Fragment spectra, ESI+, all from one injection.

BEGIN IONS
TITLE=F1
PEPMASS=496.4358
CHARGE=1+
57.0692 4 C4H9+
60.0807 10 C3H10N+
83.0864 3 C6H11+
85.0285 54 C4H5O2+
85.0780 2
85.1003 1
86.0314 1
89.0590 3
97.1002 2 C7H13+
111.1169 2
125.0949 1
125.1319 2
133.0844 4
144.1017 3 C7H14NO2+
145.9946 1
165.0935 1
179.1130 1
184.0734 1
189.1613 1
223.2010 2
269.1743 2
270.1775 1
274.0651 1
311.2182 1
335.3259 1
354.2719 1
391.7925 2
437.3632 2
438.3692 1
479.1872 1
481.4030 2
496.4369 100 precursor
END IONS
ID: CAR 23:1, C30H57NO4, [M+H]+; acylcarnitine by its class-specific fragments. The chain is known only by its carbons and double bonds. tR 380 s.

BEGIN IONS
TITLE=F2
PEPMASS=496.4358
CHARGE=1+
57.0688 12 C4H9+
60.0812 19 C3H10N+
73.0633 7
74.0677 13
85.0276 24 C4H5O2+
85.1000 14
86.0306 6
89.0588 7
102.0654 14
104.1046 9
127.1493 13
133.0841 31
145.1020 17 C11H13+
156.1885 9
160.1119 15 C11H14N+
177.1105 30
184.0740 7
195.1243 12 C11H17NO2+•
199.1240 19
210.1098 8
222.1495 14 C13H20NO2+
250.0684 19
283.1880 14
288.2597 6
313.2711 11
334.1853 15
337.3438 17
341.1518 9
354.2671 10
357.1096 7
357.1648 19
359.2610 8
432.2830 11
450.2311 9
479.3814 6
496.4354 100 precursor
END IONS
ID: Level 3: CAR 23:1 | C30H57NO4 | [M+H]+. tR 394 s.

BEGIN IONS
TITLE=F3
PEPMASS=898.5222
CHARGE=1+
67.0528 5
71.0743 8
81.0696 5 C6H9+
83.0860 5 C6H11+
86.0964 100 C5H12N+
91.0538 6 C7H7+
92.0516 5
97.0649 4
117.0902 4
128.0612 3
133.1027 4
137.0595 9 C8H9O2+
138.0615 4
139.0761 6 C8H11O2+
146.9811 27 C2H5NaO4P+
147.1134 6
184.0737 20
213.1616 4
231.1731 4
233.1146 4 C12H18NaO3+
249.1823 3
277.1802 10 C17H25O3+
278.1878 3
286.9905 14
319.1859 6
331.1866 5
349.1984 14 C18H30NaO5+
389.2299 28
390.2319 8
572.6552 6
631.3900 4
685.4790 3
715.4537 74
716.4580 55
717.4572 19
718.4586 4
END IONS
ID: C48H78NNaO11P+; most likely C48H78NO11P as [M+Na]+. No structure assigned. Class: Glycerophospholipids. tR 396 s.

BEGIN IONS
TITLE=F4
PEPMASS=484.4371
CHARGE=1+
57.0337 2
60.0812 6 C3H10N+
85.0281 63 C4H5O2+
86.0318 3
95.0862 1
184.0767 1
425.3622 8 C26H49O4+ (C3H9N lost)
426.3664 4
484.4368 100 precursor
END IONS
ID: Lipid: CAR 22:0 (C29H57NO4, [M+H]+). The spectrum gives chain length, not branching or attachment site. tR 398 s.

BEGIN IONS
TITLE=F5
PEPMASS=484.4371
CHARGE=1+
57.0694 2
58.0683 1
60.0815 13 C3H10N+
71.0864 2
85.0281 70 C4H5O2+
86.0320 4
89.0588 2
123.1157 2
137.1310 2
144.1017 3 C7H14NO2+
425.3610 10 C26H49O4+ (C3H9N lost)
426.3652 6
484.4367 100 precursor
END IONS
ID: Level 3: CAR 22:0 | C29H57NO4 | [M+H]+. Branching and the place of the chain on the backbone are not determined. tR 400 s.

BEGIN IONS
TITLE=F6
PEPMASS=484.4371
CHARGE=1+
60.0808 11 C3H10N+
69.0692 2
71.0845 4
83.0838 2
85.0283 70 C4H5O2+
85.1003 3 C6H13+
86.0312 4
100.1116 2
145.1045 2
425.3615 7 C26H49O4+ (C3H9N lost)
426.3651 2
484.4369 100 precursor
END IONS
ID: Lipid: CAR 22:0 (C29H57NO4, [M+H]+). Branching and the place of the chain on the backbone are not determined. tR 401 s.

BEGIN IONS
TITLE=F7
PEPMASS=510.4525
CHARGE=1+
57.0704 3 C4H9+
60.0809 9 C3H10N+
67.0142 2
71.0859 1
81.0688 2 C6H9+
85.0282 38 C4H5O2+
85.1000 4
86.0303 1
89.0586 3
91.0744 2 C4H11O2+
95.0847 2 C7H11+
97.0659 1
104.1056 2
109.1007 2 C8H13+
133.0854 4
135.1032 1
144.1035 1
184.0722 4
185.0739 2
198.9496 1
213.2238 1
219.1372 2 C14H19O2+
225.7935 2
255.1583 1
257.2469 1
279.2645 1
283.1913 2 C16H27O4+
325.2370 3 C19H33O4+ (C12H27N lost)
326.2366 1
349.3454 2 C24H45O+ (C7H15NO3 lost)
353.2664 4 C21H37O4+ (C10H23N lost)
451.3761 2 C28H51O4+ (C3H9N lost)
452.3750 3 C27H50NO4+ (C4H10 lost)
472.7616 1
493.1219 1
510.4529 100 precursor
END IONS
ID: [M+H]+ of CAR 24:1, C31H59NO4 (rule-based lipid annotation). tR 403 s.

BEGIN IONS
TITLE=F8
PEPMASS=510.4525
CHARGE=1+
60.0814 11 C3H10N+
71.0495 2
85.0286 48 C4H5O2+
85.1017 4 C6H13+
86.0317 4
89.0600 3
97.1018 1
104.1073 1
109.1015 2
129.0694 1
133.0868 1
137.0947 1
144.1010 1
157.1209 1
166.0732 1
177.1134 1
177.1562 1
182.1623 1
184.0738 2
251.2335 2
255.1580 1
270.1842 1
277.1760 1
283.1926 2
283.2591 1
297.2032 3
311.2240 1
325.2365 2
349.3472 3 C24H45O+ (C7H15NO3 lost)
351.2126 1
367.2806 1
433.3166 1
451.3779 4 C28H51O4+ (C3H9N lost)
452.3847 2
510.4530 100 precursor
END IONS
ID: Lipid: CAR 24:1 (C31H59NO4, [M+H]+). Double-bond position and branching are not determined. tR 404 s.

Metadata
Sample origin: Tunicata
Acquired on: 6545 Q-TOF LC/MS
Preparation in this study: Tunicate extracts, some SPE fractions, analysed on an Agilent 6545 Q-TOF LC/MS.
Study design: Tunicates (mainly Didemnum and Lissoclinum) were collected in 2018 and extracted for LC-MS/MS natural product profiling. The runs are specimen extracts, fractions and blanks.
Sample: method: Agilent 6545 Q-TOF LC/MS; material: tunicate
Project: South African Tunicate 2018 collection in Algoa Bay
